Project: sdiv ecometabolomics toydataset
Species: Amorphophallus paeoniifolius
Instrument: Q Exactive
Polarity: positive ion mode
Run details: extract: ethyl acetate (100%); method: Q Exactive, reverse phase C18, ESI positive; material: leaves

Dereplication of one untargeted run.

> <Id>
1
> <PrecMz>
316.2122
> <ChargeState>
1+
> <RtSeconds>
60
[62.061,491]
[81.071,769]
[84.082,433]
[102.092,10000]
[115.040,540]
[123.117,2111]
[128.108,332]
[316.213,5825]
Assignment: Ion C16H30NO5+, likely [M+H]+ of C16H29NO5; structure open. Likely class: Fatty Acyls.
Candidates for C16H29NO5 [M+H]+, with the chance of each: COC(=O)CCC(=O)OCCN1C(C)(C)CC(O)CC1(C)C 0.11; CC1(C)CC(OC(=O)CCCC(=O)O)CC(C)(C)N1CCO (in silico) 0.03; COC(=O)CCC(=O)OC1CC(C)(C)N(CCO)C(C)(C)C1 (in silico) 0.03; none of these 0.83
Peak formulas, by exact mass: 62.061: C2H8NO+; 81.071: C6H9+; 84.082: C5H10N+; 102.092: C5H12NO+; 115.040: C5H7O3+; 123.117: C9H15+; 316.213: C16H30NO5+ precursor

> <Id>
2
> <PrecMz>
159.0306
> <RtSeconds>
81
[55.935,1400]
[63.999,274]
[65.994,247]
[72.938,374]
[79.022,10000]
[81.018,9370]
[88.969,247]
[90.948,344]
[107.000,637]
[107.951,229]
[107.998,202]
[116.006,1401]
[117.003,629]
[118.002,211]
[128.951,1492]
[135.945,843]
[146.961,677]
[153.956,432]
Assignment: No annotation.

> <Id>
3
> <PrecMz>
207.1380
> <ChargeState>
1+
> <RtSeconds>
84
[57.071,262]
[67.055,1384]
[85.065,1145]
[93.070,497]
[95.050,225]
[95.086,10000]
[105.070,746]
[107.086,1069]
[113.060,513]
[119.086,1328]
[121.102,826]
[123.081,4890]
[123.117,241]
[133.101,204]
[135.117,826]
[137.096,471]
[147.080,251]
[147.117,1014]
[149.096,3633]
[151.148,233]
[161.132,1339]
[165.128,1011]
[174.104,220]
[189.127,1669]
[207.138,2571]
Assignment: The ion is C13H19O2+.
Candidates for C13H18O2 [M+H]+, with the chance of each: 4-Oxo-b-ionone, CC(=O)C=CC1=C(C)C(=O)CCC1(C)C 0.08; 3,5,5-trimethyl-4-[(E)-3-oxobut-1-enyl]cyclohex-2-en-1-one, CC(=O)C=CC1C(C)=CC(=O)CC1(C)C 0.05; none of these 0.87
Peak formulas, by exact mass: 67.055: C5H7+; 85.065: C5H9O+; 93.070: C7H9+; 95.086: C7H11+; 105.070: C8H9+; 107.086: C8H11+; 113.060: C6H9O2+ (C7H10 lost); 119.086: C9H11+ (C4H8O2 lost); 121.102: C9H13+ (C4H6O2 lost); 123.081: C8H11O+ (C5H8O lost); 135.117: C10H15+ (C3H4O2 lost); 137.096: C9H13O+ (C4H6O lost); 147.117: C11H15+ (C2H4O2 lost); 149.096: C10H13O+ (C3H6O lost); 161.132: C12H17+ (CH2O2 lost); 165.128: C11H17O+ (C2H2O lost); 189.127: C13H17O+ (H2O lost); 207.138: C13H19O2+ precursor

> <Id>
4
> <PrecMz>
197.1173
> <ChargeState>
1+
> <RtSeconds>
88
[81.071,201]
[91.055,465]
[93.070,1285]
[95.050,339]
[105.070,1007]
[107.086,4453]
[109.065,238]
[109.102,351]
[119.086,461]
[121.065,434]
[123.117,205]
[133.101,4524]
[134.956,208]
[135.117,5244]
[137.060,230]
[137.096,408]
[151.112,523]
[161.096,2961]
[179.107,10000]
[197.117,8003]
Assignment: [M+H]+, C11H16O3, C1(O)CC(C)(C)C2=CC(=O)OC2(C)C1, Loliolide [level 2]. Compound class: Benzofurans.
Peak formulas, by exact mass: 81.071: C6H9+; 91.055: C7H7+; 93.070: C7H9+; 95.050: C6H7O+; 105.070: C8H9+ (C3H8O3 lost); 107.086: C8H11+ (C3H6O3 lost); 109.065: C7H9O+ (C4H8O2 lost); 109.102: C8H13+ (C3H4O3 lost); 119.086: C9H11+ (C2H6O3 lost); 121.065: C8H9O+ (C3H8O2 lost); 123.117: C9H15+ (C2H2O3 lost); 133.101: C10H13+ (CH2O2 + H2O lost); 135.117: C10H15+ (CH2O3 lost); 137.060: C8H9O2+ (C3H8O lost); 137.096: C9H13O+ (C2H4O2 lost); 151.112: C10H15O+ (CH2O2 lost); 161.096: C11H13O+ (2 H2O lost); 179.107: C11H15O2+ (H2O lost); 197.117: C11H17O3+ precursor

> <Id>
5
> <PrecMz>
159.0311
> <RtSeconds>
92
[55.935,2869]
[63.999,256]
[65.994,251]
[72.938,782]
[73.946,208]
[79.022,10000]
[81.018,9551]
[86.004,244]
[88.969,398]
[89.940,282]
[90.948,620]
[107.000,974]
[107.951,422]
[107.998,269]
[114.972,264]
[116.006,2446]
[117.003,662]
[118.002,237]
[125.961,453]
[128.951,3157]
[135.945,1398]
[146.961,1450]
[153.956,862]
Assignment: No confident match or formula.

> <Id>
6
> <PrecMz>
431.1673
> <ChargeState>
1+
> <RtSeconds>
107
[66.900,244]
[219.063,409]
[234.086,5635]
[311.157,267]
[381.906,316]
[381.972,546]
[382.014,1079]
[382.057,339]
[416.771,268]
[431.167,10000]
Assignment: Unassigned.

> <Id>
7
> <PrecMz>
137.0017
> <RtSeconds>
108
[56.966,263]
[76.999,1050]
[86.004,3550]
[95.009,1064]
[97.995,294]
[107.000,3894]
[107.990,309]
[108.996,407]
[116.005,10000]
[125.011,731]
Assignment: Unknown.

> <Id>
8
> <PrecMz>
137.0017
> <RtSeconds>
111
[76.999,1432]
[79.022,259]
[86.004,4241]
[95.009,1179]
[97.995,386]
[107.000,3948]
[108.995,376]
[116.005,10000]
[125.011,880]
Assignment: No annotation.

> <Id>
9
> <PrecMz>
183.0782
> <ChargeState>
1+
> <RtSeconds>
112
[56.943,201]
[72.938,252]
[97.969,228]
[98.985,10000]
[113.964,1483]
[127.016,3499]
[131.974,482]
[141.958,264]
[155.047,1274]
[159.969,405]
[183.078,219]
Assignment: C6H15O4P, seen as [M+H]+; assigned to Triethyl phosphate, CCOP(=O)(OCC)OCC. Likely class: Organic phosphoric acids and derivatives.
Candidates for C6H15O4P [M+H]+, with the chance of each: Triethyl phosphate, CCOP(=O)(OCC)OCC 0.97; none of these 0.03
Peak formulas, by exact mass: 98.985: H4O4P+ (C6H12 lost); 127.016: C2H8O4P+ (C4H8 lost); 155.047: C4H12O4P+ (C2H4 lost); 183.078: C6H16O4P+ precursor

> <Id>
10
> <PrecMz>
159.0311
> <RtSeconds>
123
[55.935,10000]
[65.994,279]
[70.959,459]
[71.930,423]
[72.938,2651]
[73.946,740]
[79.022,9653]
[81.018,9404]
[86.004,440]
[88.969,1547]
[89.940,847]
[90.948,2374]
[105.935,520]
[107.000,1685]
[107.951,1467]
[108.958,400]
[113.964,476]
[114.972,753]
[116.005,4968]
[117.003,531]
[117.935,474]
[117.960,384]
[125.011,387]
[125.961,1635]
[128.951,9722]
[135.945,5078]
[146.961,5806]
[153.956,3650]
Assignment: No annotation.

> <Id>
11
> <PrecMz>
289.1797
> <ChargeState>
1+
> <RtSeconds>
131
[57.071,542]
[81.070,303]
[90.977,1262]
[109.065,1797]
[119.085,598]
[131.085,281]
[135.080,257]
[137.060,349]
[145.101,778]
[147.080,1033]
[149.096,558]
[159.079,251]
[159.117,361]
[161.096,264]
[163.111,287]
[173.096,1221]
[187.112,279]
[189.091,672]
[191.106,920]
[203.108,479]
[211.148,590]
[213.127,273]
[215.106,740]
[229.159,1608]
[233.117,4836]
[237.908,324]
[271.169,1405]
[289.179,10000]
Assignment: The ion is C18H25O3+.
Peak formulas, by exact mass: 57.071: C4H9+; 81.070: C6H9+; 109.065: C7H9O+; 119.085: C9H11+; 131.085: C10H11+; 135.080: C9H11O+; 137.060: C8H9O2+; 145.101: C11H13+; 147.080: C10H11O+; 149.096: C10H13O+; 159.079: C11H11O+; 159.117: C12H15+; 161.096: C11H13O+; 163.111: C11H15O+; 173.096: C12H13O+; 187.112: C13H15O+; 189.091: C12H13O2+; 191.106: C12H15O2+ (C6H10O lost); 203.108: C13H15O2+ (C5H10O lost); 211.148: C16H19+ (C2H6O3 lost); 213.127: C15H17O+ (C3H8O2 lost); 215.106: C14H15O2+ (C4H10O lost); 229.159: C16H21O+ (C2H4O2 lost); 233.117: C14H17O3+ (C4H8 lost); 271.169: C18H23O2+ (H2O lost); 289.179: C18H25O3+ precursor

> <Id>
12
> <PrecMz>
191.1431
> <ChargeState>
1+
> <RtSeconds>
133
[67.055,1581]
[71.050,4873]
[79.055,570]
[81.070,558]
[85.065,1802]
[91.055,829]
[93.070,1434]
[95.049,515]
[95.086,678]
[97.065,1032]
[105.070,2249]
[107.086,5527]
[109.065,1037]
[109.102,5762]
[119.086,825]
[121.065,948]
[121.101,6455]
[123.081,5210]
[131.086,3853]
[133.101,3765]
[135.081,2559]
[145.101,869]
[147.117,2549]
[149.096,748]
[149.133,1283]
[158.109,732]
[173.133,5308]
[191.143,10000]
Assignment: The ion is C13H19O+.
Candidates for C13H18O [M+H]+, with the chance of each: 4-(2,6,6-trimethylcyclohex-2-en-1-ylidene)but-3-en-2-one, CC(=O)C=C=C1C(C)=CCCC1(C)C 0.25; 4-(6,6-dimethyl-2-bicyclo[3.1.1]hept-2-enyl)but-3-en-2-one, CC(=O)C=CC1=CCC2CC1C2(C)C 0.07; 6,10-dimethylundeca-3,5,7,9-tetraen-2-one, CC(=O)C=CC=C(C)C=CC=C(C)C 0.04; CC(=O)C=CC1=C(C)CC2C1C2(C)C 0.04; none of these 0.60
Peak formulas, by exact mass: 67.055: C5H7+; 71.050: C4H7O+; 79.055: C6H7+; 81.070: C6H9+; 85.065: C5H9O+; 91.055: C7H7+; 93.070: C7H9+ (C6H10O lost); 95.049: C6H7O+ (C7H12 lost); 95.086: C7H11+ (C6H8O lost); 97.065: C6H9O+ (C7H10 lost); 105.070: C8H9+ (C5H10O lost); 107.086: C8H11+ (C5H8O lost); 109.065: C7H9O+ (C6H10 lost); 109.102: C8H13+ (C5H6O lost); 119.086: C9H11+ (C4H8O lost); 121.065: C8H9O+ (C5H10 lost); 121.101: C9H13+ (C4H6O lost); 123.081: C8H11O+ (C5H8 lost); 131.086: C10H11+ (C3H8O lost); 133.101: C10H13+ (C3H6O lost); 135.081: C9H11O+ (C4H8 lost); 145.101: C11H13+ (C2H6O lost); 147.117: C11H15+ (C2H4O lost); 149.096: C10H13O+ (C3H6 lost); 149.133: C11H17+ (C2H2O lost); 173.133: C13H17+ (H2O lost); 191.143: C13H19O+ precursor

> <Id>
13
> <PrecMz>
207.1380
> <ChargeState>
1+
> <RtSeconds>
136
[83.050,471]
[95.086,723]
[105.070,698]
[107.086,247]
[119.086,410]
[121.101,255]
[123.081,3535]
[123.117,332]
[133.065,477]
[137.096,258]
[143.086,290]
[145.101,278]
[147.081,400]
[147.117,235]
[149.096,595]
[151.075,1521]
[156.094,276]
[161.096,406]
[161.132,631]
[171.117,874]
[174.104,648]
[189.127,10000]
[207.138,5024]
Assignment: The ion is C13H19O2+.
Peak formulas, by exact mass: 83.050: C5H7O+; 95.086: C7H11+; 105.070: C8H9+; 119.086: C9H11+ (C4H8O2 lost); 123.081: C8H11O+ (C5H8O lost); 133.065: C9H9O+ (C4H10O lost); 147.081: C10H11O+ (C3H8O lost); 149.096: C10H13O+ (C3H6O lost); 151.075: C9H11O2+ (C4H8 lost); 161.096: C11H13O+ (C2H6O lost); 161.132: C12H17+ (CH2O2 lost); 171.117: C13H15+ (2 H2O lost); 189.127: C13H17O+ (H2O lost); 207.138: C13H19O2+ precursor

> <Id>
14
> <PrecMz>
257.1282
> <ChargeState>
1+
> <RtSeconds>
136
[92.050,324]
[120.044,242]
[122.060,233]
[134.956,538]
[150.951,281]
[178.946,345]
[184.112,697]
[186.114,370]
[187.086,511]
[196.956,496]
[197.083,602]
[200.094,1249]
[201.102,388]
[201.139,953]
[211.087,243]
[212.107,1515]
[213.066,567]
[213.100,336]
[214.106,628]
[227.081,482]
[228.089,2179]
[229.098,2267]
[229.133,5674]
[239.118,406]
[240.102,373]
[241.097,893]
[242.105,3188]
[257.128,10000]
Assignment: The ion is C15H17N2O2+.
Peak formulas, by exact mass: 92.050: C6H6N+; 120.044: C7H6NO+; 122.060: C7H8NO+; 184.112: C13H14N+ (C2H3NO2 lost); 187.086: C11H11N2O+ (C4H6O lost); 201.102: C12H13N2O+ (C3H4O lost); 201.139: C13H17N2+ (C2O2 lost); 211.087: C13H11N2O+ (C2H6O lost); 212.107: C14H14NO+ (CH3NO lost); 213.066: C12H9N2O2+ (C3H8 lost); 227.081: C13H11N2O2+ (C2H6 lost); 229.098: C13H13N2O2+ (C2H4 lost); 229.133: C14H17N2O+ (CO lost); 239.118: C15H15N2O+ (H2O lost); 240.102: C15H14NO2+ (NH3 lost); 241.097: C14H13N2O2+ (CH4 lost); 257.128: C15H17N2O2+ precursor

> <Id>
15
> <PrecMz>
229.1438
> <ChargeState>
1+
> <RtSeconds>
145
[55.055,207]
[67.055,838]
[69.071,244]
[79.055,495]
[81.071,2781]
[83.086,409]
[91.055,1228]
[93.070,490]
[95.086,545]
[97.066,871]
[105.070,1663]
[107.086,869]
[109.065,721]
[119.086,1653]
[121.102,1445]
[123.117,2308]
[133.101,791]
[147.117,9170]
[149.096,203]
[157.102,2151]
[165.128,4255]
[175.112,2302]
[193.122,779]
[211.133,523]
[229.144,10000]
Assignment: C12H20O4, seen as [M+H]+: FA 12:2;O2. The places of the oxygens and of any double bond are not determined.
Peak formulas, by exact mass: 55.055: C4H7+; 67.055: C5H7+; 69.071: C5H9+; 79.055: C6H7+; 81.071: C6H9+; 83.086: C6H11+; 91.055: C7H7+; 93.070: C7H9+; 95.086: C7H11+; 97.066: C6H9O+; 105.070: C8H9+; 107.086: C8H11+; 109.065: C7H9O+; 119.086: C9H11+; 121.102: C9H13+; 123.117: C9H15+; 133.101: C10H13+ (C2H8O4 lost); 147.117: C11H15+ (CH6O4 lost); 157.102: C12H13+ (H8O4 lost); 165.128: C11H17O+ (CH2O2 + H2O lost); 175.112: C12H15O+ (3 H2O lost); 193.122: C12H17O2+ (2 H2O lost); 229.144: C12H21O4+ precursor

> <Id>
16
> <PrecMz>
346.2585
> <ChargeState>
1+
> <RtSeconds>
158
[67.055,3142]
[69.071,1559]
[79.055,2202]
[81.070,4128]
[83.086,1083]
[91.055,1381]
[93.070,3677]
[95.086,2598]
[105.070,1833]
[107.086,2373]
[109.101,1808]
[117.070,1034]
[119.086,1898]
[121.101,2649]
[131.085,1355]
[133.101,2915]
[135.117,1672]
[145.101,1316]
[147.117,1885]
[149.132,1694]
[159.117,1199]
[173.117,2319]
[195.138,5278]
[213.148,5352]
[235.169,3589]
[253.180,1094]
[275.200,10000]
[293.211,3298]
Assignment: Ion C18H36NO5+, likely [M+NH4]+ of C18H32O5; structure open. Likely class: Fatty Acyls.
Peak formulas, by exact mass: 67.055: C5H7+; 69.071: C5H9+; 79.055: C6H7+; 81.070: C6H9+; 83.086: C6H11+; 91.055: C7H7+; 93.070: C7H9+; 95.086: C7H11+; 105.070: C8H9+; 107.086: C8H11+; 109.101: C8H13+; 117.070: C9H9+; 119.086: C9H11+; 121.101: C9H13+; 131.085: C10H11+; 133.101: C10H13+; 135.117: C10H15+; 145.101: C11H13+; 147.117: C11H15+; 149.132: C11H17+; 159.117: C12H15+; 173.117: C9H17O3+; 213.148: C12H21O3+; 235.169: C15H23O2+; 253.180: C15H25O3+ (C3H11NO2 lost); 275.200: C18H27O2+ (H9NO3 lost); 293.211: C18H29O3+ (2 H2O + NH3 lost)

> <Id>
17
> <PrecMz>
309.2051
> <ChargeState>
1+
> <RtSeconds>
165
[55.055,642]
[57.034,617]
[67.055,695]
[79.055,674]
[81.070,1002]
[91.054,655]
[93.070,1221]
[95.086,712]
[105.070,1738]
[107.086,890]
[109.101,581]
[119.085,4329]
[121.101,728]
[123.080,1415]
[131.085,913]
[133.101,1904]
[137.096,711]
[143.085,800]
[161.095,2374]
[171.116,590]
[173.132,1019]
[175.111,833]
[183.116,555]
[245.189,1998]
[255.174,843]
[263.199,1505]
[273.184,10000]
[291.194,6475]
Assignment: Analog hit: FA 18:2;O3 | [M+H-H2O]+ | delta -2.0157 | -H2. That gives C18H29O4+. The link is tentative.
Peak formulas, by exact mass: 55.055: C4H7+; 67.055: C5H7+; 79.055: C6H7+; 81.070: C6H9+; 91.054: C7H7+; 93.070: C7H9+; 95.086: C7H11+; 105.070: C8H9+; 107.086: C8H11+; 109.101: C8H13+; 119.085: C9H11+; 121.101: C9H13+; 123.080: C8H11O+; 131.085: C10H11+; 133.101: C10H13+; 137.096: C9H13O+; 143.085: C11H11+; 161.095: C11H13O+; 173.132: C13H17+; 255.174: C18H23O+ (3 H2O lost); 273.184: C18H25O2+ (2 H2O lost); 291.194: C18H27O3+ (H2O lost)

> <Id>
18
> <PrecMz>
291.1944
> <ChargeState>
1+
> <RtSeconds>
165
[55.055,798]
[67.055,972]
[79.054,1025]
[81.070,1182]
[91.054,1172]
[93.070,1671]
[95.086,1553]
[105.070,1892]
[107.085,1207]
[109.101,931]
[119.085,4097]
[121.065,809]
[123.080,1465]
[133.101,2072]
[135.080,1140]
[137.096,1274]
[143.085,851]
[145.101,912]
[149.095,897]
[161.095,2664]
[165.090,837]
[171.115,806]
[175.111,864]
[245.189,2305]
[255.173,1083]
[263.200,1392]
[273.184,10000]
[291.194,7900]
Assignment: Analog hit: FA 18:2;O3 | [M+H-2H2O]+ | delta -2.0157 | -H2. Ion formula C18H27O3+. The link is tentative. Co-elutes with 17, which gives this ion as a fragment: possibly formed in the source.
Peak formulas, by exact mass: 55.055: C4H7+; 67.055: C5H7+; 79.054: C6H7+; 81.070: C6H9+; 91.054: C7H7+; 93.070: C7H9+; 95.086: C7H11+; 105.070: C8H9+; 107.085: C8H11+; 109.101: C8H13+; 119.085: C9H11+; 121.065: C8H9O+; 123.080: C8H11O+; 133.101: C10H13+; 135.080: C9H11O+; 137.096: C9H13O+; 143.085: C11H11+; 145.101: C11H13+; 149.095: C10H13O+; 161.095: C11H13O+; 245.189: C17H25O+ (CH2O2 lost); 255.173: C18H23O+ (2 H2O lost); 273.184: C18H25O2+ (H2O lost); 291.194: C18H27O3+ precursor

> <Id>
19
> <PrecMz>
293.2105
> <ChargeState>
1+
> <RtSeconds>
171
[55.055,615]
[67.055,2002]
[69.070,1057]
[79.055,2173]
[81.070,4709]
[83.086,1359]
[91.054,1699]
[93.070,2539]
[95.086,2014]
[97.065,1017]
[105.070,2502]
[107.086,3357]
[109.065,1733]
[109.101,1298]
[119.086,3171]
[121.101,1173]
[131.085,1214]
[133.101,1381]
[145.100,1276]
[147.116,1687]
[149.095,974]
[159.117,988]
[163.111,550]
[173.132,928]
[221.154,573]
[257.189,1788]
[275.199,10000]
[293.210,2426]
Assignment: The ion is C18H29O3+.
Peak formulas, by exact mass: 55.055: C4H7+; 67.055: C5H7+; 69.070: C5H9+; 79.055: C6H7+; 81.070: C6H9+; 83.086: C6H11+; 91.054: C7H7+; 93.070: C7H9+; 95.086: C7H11+; 97.065: C6H9O+; 105.070: C8H9+; 107.086: C8H11+; 109.065: C7H9O+; 109.101: C8H13+; 119.086: C9H11+; 121.101: C9H13+; 131.085: C10H11+; 133.101: C10H13+; 145.100: C11H13+; 147.116: C11H15+; 149.095: C10H13O+; 159.117: C12H15+; 173.132: C13H17+; 221.154: C14H21O2+ (C4H8O lost); 257.189: C18H25O+ (2 H2O lost); 275.199: C18H27O2+ (H2O lost); 293.210: C18H29O3+ precursor

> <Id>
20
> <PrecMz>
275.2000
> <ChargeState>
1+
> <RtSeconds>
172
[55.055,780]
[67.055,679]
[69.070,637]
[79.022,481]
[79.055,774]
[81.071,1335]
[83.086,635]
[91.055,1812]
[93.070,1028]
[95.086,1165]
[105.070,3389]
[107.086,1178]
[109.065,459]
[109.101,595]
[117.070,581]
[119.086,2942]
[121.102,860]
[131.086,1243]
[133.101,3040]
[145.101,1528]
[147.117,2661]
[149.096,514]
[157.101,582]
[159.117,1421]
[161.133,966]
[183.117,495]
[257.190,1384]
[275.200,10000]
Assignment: The ion is C18H27O2+. Likely class: Fatty Acyls.
Peak formulas, by exact mass: 55.055: C4H7+; 67.055: C5H7+; 69.070: C5H9+; 79.055: C6H7+; 81.071: C6H9+; 83.086: C6H11+; 91.055: C7H7+; 93.070: C7H9+; 95.086: C7H11+; 105.070: C8H9+; 107.086: C8H11+; 109.065: C7H9O+; 109.101: C8H13+; 117.070: C9H9+; 119.086: C9H11+; 121.102: C9H13+; 131.086: C10H11+; 133.101: C10H13+; 145.101: C11H13+; 147.117: C11H15+; 149.096: C10H13O+; 157.101: C12H13+; 159.117: C12H15+; 161.133: C12H17+; 257.190: C18H25O+ (H2O lost); 275.200: C18H27O2+ precursor

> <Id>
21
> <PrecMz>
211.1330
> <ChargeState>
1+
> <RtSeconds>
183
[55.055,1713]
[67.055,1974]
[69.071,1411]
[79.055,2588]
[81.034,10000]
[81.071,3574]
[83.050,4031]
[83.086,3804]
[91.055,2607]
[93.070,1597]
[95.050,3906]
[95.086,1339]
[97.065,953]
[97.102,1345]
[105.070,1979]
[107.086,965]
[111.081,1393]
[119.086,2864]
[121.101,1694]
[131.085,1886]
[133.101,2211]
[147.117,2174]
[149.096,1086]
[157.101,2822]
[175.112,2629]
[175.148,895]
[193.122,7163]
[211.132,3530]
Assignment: The ion is C12H19O3+.
Peak formulas, by exact mass: 55.055: C4H7+; 67.055: C5H7+; 69.071: C5H9+; 79.055: C6H7+; 81.034: C5H5O+; 81.071: C6H9+; 83.050: C5H7O+; 83.086: C6H11+; 91.055: C7H7+; 93.070: C7H9+; 95.050: C6H7O+; 95.086: C7H11+; 97.065: C6H9O+; 97.102: C7H13+; 105.070: C8H9+; 107.086: C8H11+; 111.081: C7H11O+; 119.086: C9H11+ (C3H8O3 lost); 121.101: C9H13+ (C3H6O3 lost); 131.085: C10H11+ (C2H8O3 lost); 133.101: C10H13+ (C2H6O3 lost); 147.117: C11H15+ (CH2O2 + H2O lost); 149.096: C10H13O+ (C2H6O2 lost); 157.101: C12H13+ (3 H2O lost); 175.112: C12H15O+ (2 H2O lost); 193.122: C12H17O2+ (H2O lost); 211.132: C12H19O3+ precursor

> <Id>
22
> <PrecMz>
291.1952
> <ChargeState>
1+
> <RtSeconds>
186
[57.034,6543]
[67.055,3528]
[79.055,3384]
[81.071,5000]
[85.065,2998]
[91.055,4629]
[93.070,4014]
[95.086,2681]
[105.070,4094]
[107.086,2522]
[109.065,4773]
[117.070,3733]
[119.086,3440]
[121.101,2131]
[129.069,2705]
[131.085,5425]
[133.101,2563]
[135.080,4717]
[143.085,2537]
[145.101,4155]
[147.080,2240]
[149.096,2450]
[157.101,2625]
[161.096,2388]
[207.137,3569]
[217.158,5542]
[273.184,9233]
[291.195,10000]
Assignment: The ion is C18H27O3+.
Peak formulas, by exact mass: 57.034: C3H5O+; 67.055: C5H7+; 79.055: C6H7+; 81.071: C6H9+; 85.065: C5H9O+; 91.055: C7H7+; 93.070: C7H9+; 95.086: C7H11+; 105.070: C8H9+; 107.086: C8H11+; 109.065: C7H9O+; 117.070: C9H9+; 119.086: C9H11+; 121.101: C9H13+; 129.069: C10H9+; 131.085: C10H11+; 133.101: C10H13+; 135.080: C9H11O+; 143.085: C11H11+; 145.101: C11H13+; 147.080: C10H11O+; 149.096: C10H13O+; 157.101: C12H13+; 161.096: C11H13O+; 207.137: C13H19O2+ (C5H8O lost); 217.158: C15H21O+ (C3H6O2 lost); 273.184: C18H25O2+ (H2O lost); 291.195: C18H27O3+ precursor
